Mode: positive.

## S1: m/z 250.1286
84.0446 336 C4H6NO+
98.0602 229 C5H8NO+
108.0444 163 C6H6NO+
109.0286 121 C6H5O2+
114.0549 85 C5H8NO2+
126.0550 1000 C6H8NO2+
138.0550 241 C7H8NO2+
140.0707 435 C7H10NO2+
141.0546 297 C7H9O3+
158.0812 460 C7H12NO3+ (loss of C3H8O3)
182.0813 785 C9H12NO3+ (loss of CH8O3)
200.0917 786 C9H14NO4+ (loss of CH6O2)
218.1025 473 C9H16NO5+ (loss of CH4O)
232.0974 91
Annotation: Likely formula C10H19NO6 ([M+H]+, ion C10H20NO6+). Likely class: Organooxygen compounds. Confidence 1.00. tR 99 s.

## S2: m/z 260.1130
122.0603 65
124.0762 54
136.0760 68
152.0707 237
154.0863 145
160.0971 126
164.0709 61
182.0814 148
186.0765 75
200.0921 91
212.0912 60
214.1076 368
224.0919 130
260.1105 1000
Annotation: No annotation. tR 82 s.

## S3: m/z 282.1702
97.0286 25 C5H5O2+
149.0965 29 C10H13O+
151.0757 25 C9H11O2+
178.0865 47 C10H12NO2+
191.1067 23 C12H15O2+ (loss of C3H9NO2)
194.1181 50 C11H16NO2+ (loss of C4H8O2)
208.1331 22 C12H18NO2+ (loss of C3H6O2)
224.0922 65 C11H14NO4+ (loss of C4H10)
236.1282 112 C13H18NO3+ (loss of C2H6O)
240.1240 28 C12H18NO4+ (loss of C3H6)
264.1251 26
264.1622 42
265.1187 27
282.1704 1000 precursor
Annotation: Likely formula C15H23NO4 ([M+H]+, ion C15H24NO4+). Confidence 0.75. tR 119 s.

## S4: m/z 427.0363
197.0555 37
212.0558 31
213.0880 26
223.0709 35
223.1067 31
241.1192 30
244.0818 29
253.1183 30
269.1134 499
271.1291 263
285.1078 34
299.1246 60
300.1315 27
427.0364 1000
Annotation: No confident match or formula. tR 117 s.

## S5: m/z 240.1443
81.0337 528 C5H5O+
85.0286 329 C4H5O2+
87.0442 1000 C4H7O2+
97.0286 277 C5H5O2+
99.0441 705 C5H7O2+
109.0285 215 C6H5O2+
111.0440 299 C6H7O2+
113.0598 316 C6H9O2+
127.0391 480 C6H7O3+
141.0547 662 C7H9O3+ (loss of C2H13NO3)
159.0654 973 C7H11O4+ (loss of C2H11NO2)
173.0808 456 C8H13O4+ (loss of CH9NO2)
191.0915 378 C8H15O5+ (loss of CH7NO)
222.1482 205
Annotation: Likely formula C9H18O6 ([M+NH4]+, ion C9H22NO6+). Confidence 0.98. tR 81 s.

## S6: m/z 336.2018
99.0443 31
144.1021 108 C7H14NO2+
162.1127 1000 C7H16NO3+
176.1284 20
304.1759 277 C14H26NO6+ (loss of CH4O)
336.2019 655 precursor
Annotation: Tentative composition C15H30NO7+. Confidence 0.78. tR 108 s.

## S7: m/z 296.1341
81.0337 88 C5H5O+
85.0286 96 C4H5O2+
97.0285 761 C5H5O2+
99.0441 147 C5H7O2+
103.0390 78 C4H7O3+
109.0285 176 C6H5O2+
127.0391 683 C6H7O3+
129.0546 63 C6H9O3+
141.0549 98 C7H9O3+
169.0495 80 C8H9O4+
187.0602 1000 C8H11O5+
219.0866 348 C9H15O6+ (loss of C2H7NO2)
229.0714 91 C10H13O6+ (loss of CH9NO2)
247.0817 140 C10H15O7+ (loss of CH7NO)
Annotation: Likely formula C11H18O8 ([M+NH4]+, ion C11H22NO8+). Confidence 0.98. tR 118 s.

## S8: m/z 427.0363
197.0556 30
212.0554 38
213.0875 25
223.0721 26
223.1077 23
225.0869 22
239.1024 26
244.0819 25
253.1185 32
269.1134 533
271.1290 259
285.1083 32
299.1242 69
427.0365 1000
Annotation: Unknown. tR 112 s.

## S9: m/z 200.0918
84.0446 245 C4H6NO+
98.0602 612 C5H8NO+
108.0445 446 C6H6NO+ (loss of C3H8O3)
109.0286 316 C6H5O2+ (loss of C3H9NO2)
112.0757 207 C6H10NO+ (loss of C3H4O3)
126.0551 640 C6H8NO2+ (loss of C3H6O2)
128.9508 516
140.0706 747 C7H10NO2+ (loss of C2H4O2)
141.0547 313 C7H9O3+ (loss of C2H5NO)
146.9614 220
158.0813 1000 C7H12NO3+ (loss of C2H2O)
158.9618 251
182.0812 786 C9H12NO3+ (loss of H2O)
200.0917 260 precursor
Annotation: Ion formula C9H14NO4+; adduct and structure open. Confidence 1.00. tR 106 s.

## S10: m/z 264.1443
83.0494 583 C5H7O+
84.0446 436 C4H6NO+
85.0286 430 C4H5O2+
86.0601 217 C4H8NO+
104.0707 729 C4H10NO2+
110.0602 215 C6H8NO+
111.0442 996 C6H7O2+
126.0550 1000 C6H8NO2+
128.0706 448 C6H10NO2+
129.0546 317 C6H9O3+
146.0813 202 C6H12NO3+
154.0499 250
155.0341 189
232.1179 731 C10H18NO5+ (loss of CH4O)
Annotation: Likely formula C11H21NO6 ([M+H]+, ion C11H22NO6+). Confidence 0.98. tR 83 s.

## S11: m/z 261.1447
83.0494 122 C5H7O+
84.0446 390 C4H6NO+
95.0857 177 C7H11+
110.0603 194 C6H8NO+
111.0440 336 C6H7O2+
118.0864 455 C5H12NO2+
126.0551 278 C6H8NO2+
128.0707 326 C6H10NO2+
144.0657 184 C6H10NO3+
152.0707 132 C8H10NO2+
169.0973 138 C8H13N2O2+ (loss of C3H8O3)
170.0813 1000 C8H12NO3+ (loss of C3H9NO2)
229.1185 648 C10H17N2O4+ (loss of CH4O)
244.1176 101 C11H18NO5+ (loss of NH3)
Annotation: Ion formula C11H21N2O5+; adduct and structure open. Confidence 0.95. tR 105 s.

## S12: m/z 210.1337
83.0492 90 C5H7O+
85.0286 1000 C4H5O2+
87.0442 196 C4H7O2+
97.0282 33
99.0442 142 C5H7O2+
101.0599 436 C5H9O2+
103.0390 38
104.0421 31
111.0443 68 C6H7O2+ (loss of C2H13NO3)
117.0549 42 C5H9O3+ (loss of C3H11NO2)
129.0548 79 C6H9O3+ (loss of C2H11NO2)
143.0703 103 C7H11O3+ (loss of CH9NO2)
161.0809 81 C7H13O4+ (loss of CH7NO)
192.1020 100
Annotation: Likely formula C8H16O5 ([M+NH4]+, ion C8H20NO5+). Confidence 0.97. tR 118 s.

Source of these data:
Source given for the study: environmental samples
Preparation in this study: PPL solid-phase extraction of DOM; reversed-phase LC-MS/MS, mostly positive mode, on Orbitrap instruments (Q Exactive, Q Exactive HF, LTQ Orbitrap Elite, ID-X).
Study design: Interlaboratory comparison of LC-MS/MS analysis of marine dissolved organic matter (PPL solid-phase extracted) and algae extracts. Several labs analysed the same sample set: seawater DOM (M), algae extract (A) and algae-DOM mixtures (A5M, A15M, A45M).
Run details: extract: PPL solid-phase extraction; method: laboratory 1; material: marine dissolved organic matter, PPL extract
Title: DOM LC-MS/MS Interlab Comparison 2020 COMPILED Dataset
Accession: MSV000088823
